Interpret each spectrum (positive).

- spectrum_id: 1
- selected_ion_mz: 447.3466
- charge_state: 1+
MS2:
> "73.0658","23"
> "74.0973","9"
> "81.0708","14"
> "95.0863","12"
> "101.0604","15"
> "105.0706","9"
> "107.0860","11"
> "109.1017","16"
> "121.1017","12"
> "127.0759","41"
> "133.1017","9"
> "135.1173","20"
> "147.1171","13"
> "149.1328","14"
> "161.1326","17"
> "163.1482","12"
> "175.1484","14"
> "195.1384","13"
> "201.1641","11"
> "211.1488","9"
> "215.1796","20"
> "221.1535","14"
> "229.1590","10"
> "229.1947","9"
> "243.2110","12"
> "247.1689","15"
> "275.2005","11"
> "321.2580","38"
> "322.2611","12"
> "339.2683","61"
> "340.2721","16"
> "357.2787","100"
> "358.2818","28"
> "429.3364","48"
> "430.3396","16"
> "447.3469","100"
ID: Composition C28H47O4+; not identified further. Class: Steroids and steroid derivatives. Estimated probability 1.00. RT 839 s.
Assigned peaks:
- 73.0658: C4H9O+
- 81.0708: C6H9+
- 95.0863: C7H11+
- 101.0604: C5H9O2+
- 105.0706: C8H9+
- 107.0860: C8H11+
- 109.1017: C8H13+
- 121.1017: C9H13+
- 127.0759: C7H11O2+
- 133.1017: C10H13+
- 135.1173: C10H15+
- 147.1171: C11H15+
- 149.1328: C11H17+
- 161.1326: C12H17+
- 163.1482: C12H19+
- 175.1484: C13H19+
- 195.1384: C12H19O2+
- 201.1641: C15H21+
- 211.1488: C16H19+
- 215.1796: C16H23+
- 221.1535: C14H21O2+
- 229.1590: C16H21O+
- 229.1947: C17H25+
- 243.2110: C18H27+
- 247.1689: C16H23O2+
- 275.2005: C18H27O2+
- 357.2787: C24H37O2+
- 429.3364: C28H45O3+
- 447.3469: precursor

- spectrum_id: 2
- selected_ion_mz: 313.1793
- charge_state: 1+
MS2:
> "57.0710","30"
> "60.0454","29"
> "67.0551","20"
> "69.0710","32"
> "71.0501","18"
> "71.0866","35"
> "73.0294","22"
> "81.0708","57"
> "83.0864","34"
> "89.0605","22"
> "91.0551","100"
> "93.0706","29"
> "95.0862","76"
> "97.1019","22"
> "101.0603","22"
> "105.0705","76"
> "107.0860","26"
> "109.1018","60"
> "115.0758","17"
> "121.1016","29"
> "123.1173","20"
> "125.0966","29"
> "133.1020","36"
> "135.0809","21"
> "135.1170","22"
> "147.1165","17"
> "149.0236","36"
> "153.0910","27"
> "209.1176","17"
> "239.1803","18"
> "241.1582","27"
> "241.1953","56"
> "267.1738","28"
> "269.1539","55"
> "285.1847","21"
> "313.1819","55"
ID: Composition C20H25O3+; not identified further. Estimated probability 0.98. RT 840 s.
Assigned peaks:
- 57.0710: C4H9+
- 67.0551: C5H7+
- 69.0710: C5H9+
- 71.0501: C4H7O+
- 71.0866: C5H11+
- 73.0294: C3H5O2+
- 81.0708: C6H9+
- 83.0864: C6H11+
- 91.0551: C7H7+
- 93.0706: C7H9+
- 95.0862: C7H11+
- 97.1019: C7H13+
- 101.0603: C5H9O2+
- 105.0705: C8H9+
- 107.0860: C8H11+
- 109.1018: C8H13+
- 115.0758: C6H11O2+
- 121.1016: C9H13+
- 123.1173: C9H15+
- 125.0966: C8H13O+
- 133.1020: C10H13+
- 135.1170: C10H15+
- 147.1165: C11H15+
- 149.0236: C8H5O3+
- 153.0910: C9H13O2+
- 209.1176: C12H17O3+
- 239.1803: C18H23+
- 241.1582: C17H21O+
- 241.1953: C18H25+
- 267.1738: C19H23O+
- 269.1539: C18H21O2+
- 285.1847: C19H25O2+
- 313.1819: precursor

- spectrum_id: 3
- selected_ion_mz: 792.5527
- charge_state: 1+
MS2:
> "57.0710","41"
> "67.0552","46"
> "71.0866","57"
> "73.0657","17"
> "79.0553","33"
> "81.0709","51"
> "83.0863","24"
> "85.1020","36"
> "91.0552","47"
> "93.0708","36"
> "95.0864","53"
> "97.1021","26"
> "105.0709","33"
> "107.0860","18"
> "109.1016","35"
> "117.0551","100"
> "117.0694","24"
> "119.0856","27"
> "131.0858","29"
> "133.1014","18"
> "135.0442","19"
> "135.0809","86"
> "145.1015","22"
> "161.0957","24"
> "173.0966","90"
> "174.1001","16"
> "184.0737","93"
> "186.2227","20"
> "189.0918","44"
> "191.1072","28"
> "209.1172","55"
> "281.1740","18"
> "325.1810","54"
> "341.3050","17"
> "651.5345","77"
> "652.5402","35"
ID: Composition C45H79NO8P+; not identified further. Class: Glycerophospholipids. Estimated probability 0.93. RT 841 s.
Assigned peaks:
- 57.0710: C4H9+
- 67.0552: C5H7+
- 71.0866: C5H11+
- 73.0657: C4H9O+
- 79.0553: C6H7+
- 81.0709: C6H9+
- 83.0863: C6H11+
- 85.1020: C6H13+
- 91.0552: C7H7+
- 93.0708: C7H9+
- 95.0864: C7H11+
- 97.1021: C7H13+
- 105.0709: C8H9+
- 107.0860: C8H11+
- 109.1016: C8H13+
- 117.0551: C5H9O3+
- 117.0694: C9H9+
- 119.0856: C9H11+
- 131.0858: C10H11+
- 133.1014: C10H13+
- 135.0442: C8H7O2+
- 145.1015: C11H13+
- 161.0957: C11H13O+
- 173.0966: C12H13O+
- 184.0737: C5H15NO4P+
- 186.2227: C12H28N+
- 189.0918: C12H13O2+
- 191.1072: C12H15O2+
- 209.1172: C12H17O3+
- 325.1810: C21H25O3+
- 341.3050: C21H41O3+

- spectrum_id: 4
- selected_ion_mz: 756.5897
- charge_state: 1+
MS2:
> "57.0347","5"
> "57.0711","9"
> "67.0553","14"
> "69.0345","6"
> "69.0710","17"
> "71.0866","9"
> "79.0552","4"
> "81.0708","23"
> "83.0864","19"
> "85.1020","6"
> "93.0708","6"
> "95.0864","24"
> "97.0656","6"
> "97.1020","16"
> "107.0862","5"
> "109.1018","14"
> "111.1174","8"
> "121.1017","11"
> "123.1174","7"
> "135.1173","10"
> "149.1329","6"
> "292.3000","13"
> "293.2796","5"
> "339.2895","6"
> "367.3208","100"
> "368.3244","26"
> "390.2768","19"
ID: Ion C43H83NO7P+, likely [M+H]+ of C43H82NO7P; structure open. Class: Glycerophospholipids. Estimated probability 0.98. RT 844 s.
Assigned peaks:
- 57.0711: C4H9+
- 67.0553: C5H7+
- 69.0345: C4H5O+
- 69.0710: C5H9+
- 71.0866: C5H11+
- 79.0552: C6H7+
- 81.0708: C6H9+
- 83.0864: C6H11+
- 85.1020: C6H13+
- 93.0708: C7H9+
- 95.0864: C7H11+
- 97.0656: C6H9O+
- 97.1020: C7H13+
- 107.0862: C8H11+
- 109.1018: C8H13+
- 111.1174: C8H15+
- 121.1017: C9H13+
- 123.1174: C9H15+
- 135.1173: C10H15+
- 149.1329: C11H17+
- 292.3000: C20H38N+
- 339.2895: C21H39O3+
- 367.3208: C23H43O3+
- 390.2768: C20H41NO4P+

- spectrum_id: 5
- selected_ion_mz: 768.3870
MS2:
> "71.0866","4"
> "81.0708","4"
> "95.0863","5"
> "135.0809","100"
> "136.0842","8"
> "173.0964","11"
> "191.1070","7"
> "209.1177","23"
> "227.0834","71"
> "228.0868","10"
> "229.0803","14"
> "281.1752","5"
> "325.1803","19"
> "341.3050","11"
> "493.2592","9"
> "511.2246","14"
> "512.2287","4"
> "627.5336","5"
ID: No confident match or formula. RT 844 s.

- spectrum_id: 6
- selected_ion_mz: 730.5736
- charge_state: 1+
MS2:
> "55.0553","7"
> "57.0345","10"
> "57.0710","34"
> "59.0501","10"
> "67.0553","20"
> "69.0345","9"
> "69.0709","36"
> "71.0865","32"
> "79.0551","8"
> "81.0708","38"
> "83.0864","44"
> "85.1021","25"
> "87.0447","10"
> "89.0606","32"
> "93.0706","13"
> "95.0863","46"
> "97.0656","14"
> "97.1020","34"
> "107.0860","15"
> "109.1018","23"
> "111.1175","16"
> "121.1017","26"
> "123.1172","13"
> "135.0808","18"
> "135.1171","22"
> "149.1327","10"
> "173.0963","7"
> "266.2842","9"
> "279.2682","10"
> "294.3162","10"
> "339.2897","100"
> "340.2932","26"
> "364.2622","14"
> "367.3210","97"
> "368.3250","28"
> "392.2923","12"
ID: Composition C41H81NO7P+; not identified further. Class: Glycerophospholipids. Estimated probability 1.00. RT 845 s.
Assigned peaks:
- 55.0553: C4H7+
- 57.0345: C3H5O+
- 57.0710: C4H9+
- 59.0501: C3H7O+
- 67.0553: C5H7+
- 69.0345: C4H5O+
- 69.0709: C5H9+
- 71.0865: C5H11+
- 79.0551: C6H7+
- 81.0708: C6H9+
- 83.0864: C6H11+
- 85.1021: C6H13+
- 87.0447: C4H7O2+
- 93.0706: C7H9+
- 95.0863: C7H11+
- 97.0656: C6H9O+
- 97.1020: C7H13+
- 107.0860: C8H11+
- 109.1018: C8H13+
- 111.1175: C8H15+
- 121.1017: C9H13+
- 123.1172: C9H15+
- 135.1171: C10H15+
- 149.1327: C11H17+
- 173.0963: C12H13O+
- 266.2842: C18H36N+
- 279.2682: C19H35O+
- 294.3162: C20H40N+
- 339.2897: C21H39O3+
- 364.2622: C18H39NO4P+
- 367.3210: C23H43O3+
- 392.2923: C20H43NO4P+

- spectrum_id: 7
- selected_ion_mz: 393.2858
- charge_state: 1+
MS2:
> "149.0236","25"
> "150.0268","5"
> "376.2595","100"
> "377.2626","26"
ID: Ion formula probably C21H37N4O3+. Estimated probability 0.64. RT 849 s.
Possible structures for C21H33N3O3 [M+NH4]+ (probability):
- CC(C)(C)C(=O)Nc1cc(NC(=O)C(C)(C)C)cc(NC(=O)C(C)(C)C)c1 0.25
- something else 0.75
Assigned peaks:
- 149.0236: C8H5O3+
- 376.2595: C21H34N3O3+

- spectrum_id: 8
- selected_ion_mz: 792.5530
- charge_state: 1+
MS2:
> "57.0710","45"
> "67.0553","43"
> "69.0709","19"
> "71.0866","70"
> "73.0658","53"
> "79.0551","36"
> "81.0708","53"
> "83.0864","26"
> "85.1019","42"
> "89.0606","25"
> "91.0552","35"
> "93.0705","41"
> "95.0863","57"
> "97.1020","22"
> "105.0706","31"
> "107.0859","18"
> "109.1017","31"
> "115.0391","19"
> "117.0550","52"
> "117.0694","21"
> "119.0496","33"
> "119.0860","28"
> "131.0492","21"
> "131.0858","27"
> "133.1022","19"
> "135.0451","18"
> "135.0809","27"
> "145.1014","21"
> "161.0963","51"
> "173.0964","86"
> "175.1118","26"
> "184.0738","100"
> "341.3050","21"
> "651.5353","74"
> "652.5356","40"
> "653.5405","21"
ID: Composition C45H79NO8P+; not identified further. Class: Glycerophospholipids. Estimated probability 0.97. RT 852 s.
Assigned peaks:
- 57.0710: C4H9+
- 67.0553: C5H7+
- 69.0709: C5H9+
- 71.0866: C5H11+
- 73.0658: C4H9O+
- 79.0551: C6H7+
- 81.0708: C6H9+
- 83.0864: C6H11+
- 85.1019: C6H13+
- 91.0552: C7H7+
- 93.0705: C7H9+
- 95.0863: C7H11+
- 97.1020: C7H13+
- 105.0706: C8H9+
- 107.0859: C8H11+
- 109.1017: C8H13+
- 115.0391: C5H7O3+
- 117.0550: C5H9O3+
- 117.0694: C9H9+
- 119.0496: C8H7O+
- 119.0860: C9H11+
- 131.0492: C9H7O+
- 131.0858: C10H11+
- 133.1022: C10H13+
- 135.0451: C8H7O2+
- 145.1014: C11H13+
- 161.0963: C11H13O+
- 173.0964: C12H13O+
- 175.1118: C12H15O+
- 184.0738: C5H15NO4P+
- 341.3050: C21H41O3+

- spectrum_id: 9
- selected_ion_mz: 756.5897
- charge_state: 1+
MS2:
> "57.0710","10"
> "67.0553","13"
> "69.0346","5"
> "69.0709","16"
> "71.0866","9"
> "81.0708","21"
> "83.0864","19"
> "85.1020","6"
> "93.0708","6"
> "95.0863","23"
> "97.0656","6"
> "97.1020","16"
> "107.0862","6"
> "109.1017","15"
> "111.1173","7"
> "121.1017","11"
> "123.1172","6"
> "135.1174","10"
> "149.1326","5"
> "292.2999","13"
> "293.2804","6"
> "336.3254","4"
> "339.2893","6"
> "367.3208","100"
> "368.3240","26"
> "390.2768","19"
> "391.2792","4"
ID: Ion C43H83NO7P+, likely [M+H]+ of C43H82NO7P; structure open. Class: Glycerophospholipids. Estimated probability 0.98. RT 855 s.
Assigned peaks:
- 57.0710: C4H9+
- 67.0553: C5H7+
- 69.0346: C4H5O+
- 69.0709: C5H9+
- 71.0866: C5H11+
- 81.0708: C6H9+
- 83.0864: C6H11+
- 85.1020: C6H13+
- 93.0708: C7H9+
- 95.0863: C7H11+
- 97.0656: C6H9O+
- 97.1020: C7H13+
- 107.0862: C8H11+
- 109.1017: C8H13+
- 111.1173: C8H15+
- 121.1017: C9H13+
- 123.1172: C9H15+
- 135.1174: C10H15+
- 149.1326: C11H17+
- 292.2999: C20H38N+
- 336.3254: C22H42NO+
- 339.2893: C21H39O3+
- 367.3208: C23H43O3+
- 390.2768: C20H41NO4P+

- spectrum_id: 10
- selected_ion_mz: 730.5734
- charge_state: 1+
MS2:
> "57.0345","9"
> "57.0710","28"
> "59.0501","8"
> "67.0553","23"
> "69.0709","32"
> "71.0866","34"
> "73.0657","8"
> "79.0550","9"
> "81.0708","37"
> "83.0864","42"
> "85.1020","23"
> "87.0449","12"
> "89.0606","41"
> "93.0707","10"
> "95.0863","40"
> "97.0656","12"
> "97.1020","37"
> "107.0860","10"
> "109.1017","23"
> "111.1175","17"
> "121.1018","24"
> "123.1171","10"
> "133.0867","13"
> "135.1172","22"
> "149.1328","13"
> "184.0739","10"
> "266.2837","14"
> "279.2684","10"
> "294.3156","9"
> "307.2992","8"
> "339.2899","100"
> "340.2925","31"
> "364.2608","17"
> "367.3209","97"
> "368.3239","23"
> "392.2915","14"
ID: Composition C41H81NO7P+; not identified further. Class: Glycerophospholipids. Estimated probability 1.00. RT 855 s.
Assigned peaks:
- 57.0345: C3H5O+
- 57.0710: C4H9+
- 59.0501: C3H7O+
- 67.0553: C5H7+
- 69.0709: C5H9+
- 71.0866: C5H11+
- 73.0657: C4H9O+
- 79.0550: C6H7+
- 81.0708: C6H9+
- 83.0864: C6H11+
- 85.1020: C6H13+
- 87.0449: C4H7O2+
- 93.0707: C7H9+
- 95.0863: C7H11+
- 97.0656: C6H9O+
- 97.1020: C7H13+
- 107.0860: C8H11+
- 109.1017: C8H13+
- 111.1175: C8H15+
- 121.1018: C9H13+
- 123.1171: C9H15+
- 135.1172: C10H15+
- 149.1328: C11H17+
- 184.0739: C5H15NO4P+
- 266.2837: C18H36N+
- 279.2684: C19H35O+
- 294.3156: C20H40N+
- 307.2992: C21H39O+
- 339.2899: C21H39O3+
- 364.2608: C18H39NO4P+
- 367.3209: C23H43O3+
- 392.2915: C20H43NO4P+

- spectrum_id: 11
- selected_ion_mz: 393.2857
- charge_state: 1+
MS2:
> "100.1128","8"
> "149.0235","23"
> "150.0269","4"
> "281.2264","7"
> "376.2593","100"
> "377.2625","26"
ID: Ion formula probably C21H37N4O3+. Estimated probability 0.64. RT 860 s.
Possible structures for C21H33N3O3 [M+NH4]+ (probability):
- CC(C)(C)C(=O)Nc1cc(NC(=O)C(C)(C)C)cc(NC(=O)C(C)(C)C)c1 0.25
- something else 0.75
Assigned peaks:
- 100.1128: C6H14N+
- 149.0235: C8H5O3+
- 376.2593: C21H34N3O3+

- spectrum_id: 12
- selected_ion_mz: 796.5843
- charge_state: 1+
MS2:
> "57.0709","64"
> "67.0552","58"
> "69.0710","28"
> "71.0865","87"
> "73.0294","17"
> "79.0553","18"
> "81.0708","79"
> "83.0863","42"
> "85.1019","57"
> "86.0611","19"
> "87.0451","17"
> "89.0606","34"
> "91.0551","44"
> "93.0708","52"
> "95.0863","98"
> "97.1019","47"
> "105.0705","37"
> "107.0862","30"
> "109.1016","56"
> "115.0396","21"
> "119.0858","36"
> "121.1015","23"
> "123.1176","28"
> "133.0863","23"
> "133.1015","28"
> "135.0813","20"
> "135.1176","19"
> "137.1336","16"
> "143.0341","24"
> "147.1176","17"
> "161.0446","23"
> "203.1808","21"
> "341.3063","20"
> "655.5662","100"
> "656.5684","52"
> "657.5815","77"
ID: PE 40:4, C45H82NO8P, [M+H]+; phosphatidylethanolamine by its class-specific fragments. RT 861 s.
Assigned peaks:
- 57.0709: C4H9+
- 67.0552: C5H7+
- 69.0710: C5H9+
- 71.0865: C5H11+
- 73.0294: C3H5O2+
- 79.0553: C6H7+
- 81.0708: C6H9+
- 83.0863: C6H11+
- 85.1019: C6H13+
- 86.0611: C4H8NO+
- 87.0451: C4H7O2+
- 91.0551: C7H7+
- 93.0708: C7H9+
- 95.0863: C7H11+
- 97.1019: C7H13+
- 105.0705: C8H9+
- 107.0862: C8H11+
- 109.1016: C8H13+
- 115.0396: C5H7O3+
- 119.0858: C9H11+
- 121.1015: C9H13+
- 123.1176: C9H15+
- 133.1015: C10H13+
- 135.1176: C10H15+
- 137.1336: C10H17+
- 143.0341: C6H7O4+
- 147.1176: C11H15+
- 161.0446: C6H9O5+
- 203.1808: C15H23+
- 341.3063: C21H41O3+
- 655.5662: C43H75O4+
- 657.5815: C43H77O4+

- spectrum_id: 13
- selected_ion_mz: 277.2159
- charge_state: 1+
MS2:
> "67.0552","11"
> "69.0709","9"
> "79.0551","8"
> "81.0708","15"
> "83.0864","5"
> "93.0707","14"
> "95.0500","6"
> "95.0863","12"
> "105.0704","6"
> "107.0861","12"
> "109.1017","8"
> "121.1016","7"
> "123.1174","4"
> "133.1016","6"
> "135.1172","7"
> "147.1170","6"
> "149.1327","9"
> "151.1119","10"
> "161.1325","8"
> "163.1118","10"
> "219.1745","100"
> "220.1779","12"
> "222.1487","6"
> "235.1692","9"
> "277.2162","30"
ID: Composition C18H29O2+; not identified further. Estimated probability 1.00. RT 861 s.
Assigned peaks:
- 67.0552: C5H7+
- 69.0709: C5H9+
- 79.0551: C6H7+
- 81.0708: C6H9+
- 83.0864: C6H11+
- 93.0707: C7H9+
- 95.0500: C6H7O+
- 95.0863: C7H11+
- 105.0704: C8H9+
- 107.0861: C8H11+
- 109.1017: C8H13+
- 121.1016: C9H13+
- 123.1174: C9H15+
- 133.1016: C10H13+
- 135.1172: C10H15+
- 147.1170: C11H15+
- 149.1327: C11H17+
- 151.1119: C10H15O+
- 161.1325: C12H17+
- 163.1118: C11H15O+
- 219.1745: C15H23O+
- 235.1692: C15H23O2+
- 277.2162: precursor

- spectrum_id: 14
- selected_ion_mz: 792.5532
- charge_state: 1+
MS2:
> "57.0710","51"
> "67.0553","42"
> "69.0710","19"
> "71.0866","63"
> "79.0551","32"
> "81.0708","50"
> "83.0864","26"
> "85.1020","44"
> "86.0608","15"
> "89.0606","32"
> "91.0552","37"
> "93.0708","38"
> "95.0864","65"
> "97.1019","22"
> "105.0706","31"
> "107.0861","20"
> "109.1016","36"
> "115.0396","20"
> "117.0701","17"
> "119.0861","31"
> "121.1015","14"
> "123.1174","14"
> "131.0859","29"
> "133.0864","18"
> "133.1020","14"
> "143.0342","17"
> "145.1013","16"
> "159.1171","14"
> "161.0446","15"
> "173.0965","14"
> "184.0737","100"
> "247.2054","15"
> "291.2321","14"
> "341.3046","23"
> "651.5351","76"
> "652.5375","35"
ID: Composition C45H79NO8P+; not identified further. Class: Glycerophospholipids. Estimated probability 0.99. RT 863 s.
Assigned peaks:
- 57.0710: C4H9+
- 67.0553: C5H7+
- 69.0710: C5H9+
- 71.0866: C5H11+
- 79.0551: C6H7+
- 81.0708: C6H9+
- 83.0864: C6H11+
- 85.1020: C6H13+
- 86.0608: C4H8NO+
- 91.0552: C7H7+
- 93.0708: C7H9+
- 95.0864: C7H11+
- 97.1019: C7H13+
- 105.0706: C8H9+
- 107.0861: C8H11+
- 109.1016: C8H13+
- 115.0396: C5H7O3+
- 117.0701: C9H9+
- 119.0861: C9H11+
- 121.1015: C9H13+
- 123.1174: C9H15+
- 131.0859: C10H11+
- 133.1020: C10H13+
- 143.0342: C6H7O4+
- 145.1013: C11H13+
- 159.1171: C12H15+
- 161.0446: C6H9O5+
- 173.0965: C12H13O+
- 184.0737: C5H15NO4P+
- 247.2054: C17H27O+
- 291.2321: C19H31O2+
- 341.3046: C21H41O3+

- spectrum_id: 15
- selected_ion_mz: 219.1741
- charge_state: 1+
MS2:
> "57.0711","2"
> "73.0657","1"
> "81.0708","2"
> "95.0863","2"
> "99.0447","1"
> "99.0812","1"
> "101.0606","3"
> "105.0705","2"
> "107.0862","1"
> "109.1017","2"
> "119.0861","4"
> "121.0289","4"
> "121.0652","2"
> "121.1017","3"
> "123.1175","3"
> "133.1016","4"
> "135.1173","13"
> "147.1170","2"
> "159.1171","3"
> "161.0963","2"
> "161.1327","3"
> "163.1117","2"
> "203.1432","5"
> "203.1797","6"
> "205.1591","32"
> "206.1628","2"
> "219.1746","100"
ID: Composition C15H23O+; not identified further. Estimated probability 1.00. RT 864 s.
Possible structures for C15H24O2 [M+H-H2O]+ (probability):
- 2,6-di-tert-butyl-4-methoxyphenol, COc1cc(C(C)(C)C)c(O)c(C(C)(C)C)c1 0.12
- 3,5-Di-tert-butyl-4-hydroxybenzyl alcohol, CC(C)(C)c1cc(CO)cc(C(C)(C)C)c1O 0.10
- something else 0.78
Assigned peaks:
- 57.0711: C4H9+
- 73.0657: C4H9O+
- 81.0708: C6H9+
- 95.0863: C7H11+
- 99.0812: C6H11O+
- 105.0705: C8H9+
- 107.0862: C8H11+
- 109.1017: C8H13+
- 119.0861: C9H11+
- 121.1017: C9H13+
- 123.1175: C9H15+
- 133.1016: C10H13+
- 135.1173: C10H15+
- 147.1170: C11H15+
- 159.1171: C12H15+
- 161.0963: C11H13O+
- 161.1327: C12H17+
- 163.1117: C11H15O+
- 203.1432: C14H19O+
- 205.1591: C14H21O+
- 219.1746: precursor

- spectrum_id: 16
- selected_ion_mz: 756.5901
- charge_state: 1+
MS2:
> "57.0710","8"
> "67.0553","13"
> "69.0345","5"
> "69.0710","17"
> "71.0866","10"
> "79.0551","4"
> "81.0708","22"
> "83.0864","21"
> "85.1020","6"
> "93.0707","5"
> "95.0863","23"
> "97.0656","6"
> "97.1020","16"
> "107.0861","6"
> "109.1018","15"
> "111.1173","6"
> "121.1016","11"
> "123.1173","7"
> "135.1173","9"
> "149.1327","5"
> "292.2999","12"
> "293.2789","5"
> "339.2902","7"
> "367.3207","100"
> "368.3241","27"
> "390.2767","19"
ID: Ion C43H83NO7P+, likely [M+H]+ of C43H82NO7P; structure open. Class: Glycerophospholipids. Estimated probability 0.98. RT 865 s.
Assigned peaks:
- 57.0710: C4H9+
- 67.0553: C5H7+
- 69.0345: C4H5O+
- 69.0710: C5H9+
- 71.0866: C5H11+
- 79.0551: C6H7+
- 81.0708: C6H9+
- 83.0864: C6H11+
- 85.1020: C6H13+
- 93.0707: C7H9+
- 95.0863: C7H11+
- 97.0656: C6H9O+
- 97.1020: C7H13+
- 107.0861: C8H11+
- 109.1018: C8H13+
- 111.1173: C8H15+
- 121.1016: C9H13+
- 123.1173: C9H15+
- 135.1173: C10H15+
- 149.1327: C11H17+
- 292.2999: C20H38N+
- 339.2902: C21H39O3+
- 367.3207: C23H43O3+
- 390.2767: C20H41NO4P+

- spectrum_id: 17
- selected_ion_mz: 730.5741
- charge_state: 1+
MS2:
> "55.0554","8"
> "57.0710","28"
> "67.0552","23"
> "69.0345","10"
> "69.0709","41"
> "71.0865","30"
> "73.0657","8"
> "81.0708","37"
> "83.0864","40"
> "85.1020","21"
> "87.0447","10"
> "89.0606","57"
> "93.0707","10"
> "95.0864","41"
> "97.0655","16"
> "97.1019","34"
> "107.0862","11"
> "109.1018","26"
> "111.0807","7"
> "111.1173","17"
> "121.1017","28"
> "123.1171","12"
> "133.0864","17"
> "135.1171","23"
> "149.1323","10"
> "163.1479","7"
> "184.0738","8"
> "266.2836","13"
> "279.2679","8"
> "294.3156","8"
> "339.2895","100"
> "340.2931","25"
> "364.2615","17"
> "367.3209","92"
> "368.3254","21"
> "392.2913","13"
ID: Composition C41H81NO7P+; not identified further. Class: Glycerophospholipids. Estimated probability 1.00. RT 866 s.
Assigned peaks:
- 55.0554: C4H7+
- 57.0710: C4H9+
- 67.0552: C5H7+
- 69.0345: C4H5O+
- 69.0709: C5H9+
- 71.0865: C5H11+
- 73.0657: C4H9O+
- 81.0708: C6H9+
- 83.0864: C6H11+
- 85.1020: C6H13+
- 87.0447: C4H7O2+
- 93.0707: C7H9+
- 95.0864: C7H11+
- 97.0655: C6H9O+
- 97.1019: C7H13+
- 107.0862: C8H11+
- 109.1018: C8H13+
- 111.0807: C7H11O+
- 111.1173: C8H15+
- 121.1017: C9H13+
- 123.1171: C9H15+
- 135.1171: C10H15+
- 149.1323: C11H17+
- 163.1479: C12H19+
- 184.0738: C5H15NO4P+
- 279.2679: C19H35O+
- 294.3156: C20H40N+
- 339.2895: C21H39O3+
- 364.2615: C18H39NO4P+
- 367.3209: C23H43O3+
- 392.2913: C24H40O4+•

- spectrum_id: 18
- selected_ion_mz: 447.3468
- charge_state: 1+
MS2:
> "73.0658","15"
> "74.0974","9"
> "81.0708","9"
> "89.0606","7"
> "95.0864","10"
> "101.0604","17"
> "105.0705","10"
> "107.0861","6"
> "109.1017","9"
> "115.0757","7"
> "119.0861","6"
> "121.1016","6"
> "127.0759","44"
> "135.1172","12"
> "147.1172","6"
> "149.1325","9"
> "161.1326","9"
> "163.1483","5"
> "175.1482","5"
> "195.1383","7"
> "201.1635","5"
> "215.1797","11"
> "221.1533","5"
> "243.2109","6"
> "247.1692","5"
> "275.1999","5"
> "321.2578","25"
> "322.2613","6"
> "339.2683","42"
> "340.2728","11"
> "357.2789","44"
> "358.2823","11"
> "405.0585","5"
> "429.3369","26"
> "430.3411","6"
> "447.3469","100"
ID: Composition C28H47O4+; not identified further. Class: Steroids and steroid derivatives. Estimated probability 1.00. RT 867 s.
Assigned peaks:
- 73.0658: C4H9O+
- 81.0708: C6H9+
- 95.0864: C7H11+
- 101.0604: C5H9O2+
- 105.0705: C8H9+
- 107.0861: C8H11+
- 109.1017: C8H13+
- 115.0757: C6H11O2+
- 119.0861: C9H11+
- 121.1016: C9H13+
- 127.0759: C7H11O2+
- 135.1172: C10H15+
- 147.1172: C11H15+
- 149.1325: C11H17+
- 161.1326: C12H17+
- 163.1483: C12H19+
- 175.1482: C13H19+
- 195.1383: C12H19O2+
- 201.1635: C15H21+
- 215.1797: C16H23+
- 221.1533: C14H21O2+
- 243.2109: C18H27+
- 247.1692: C16H23O2+
- 275.1999: C18H27O2+
- 357.2789: C24H37O2+
- 429.3369: C28H45O3+
- 447.3469: precursor

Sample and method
Organism: Fusarium fujikuroi
MS platform: Q Exactive
Sample: material: culture extract; treatment: conditioned medium of R. solanacearum GMI1000 (ralsolamycin producer); medium: low-nitrogen ICI medium (6 mM NH4NO3)
Dataset: Fusarium
Repository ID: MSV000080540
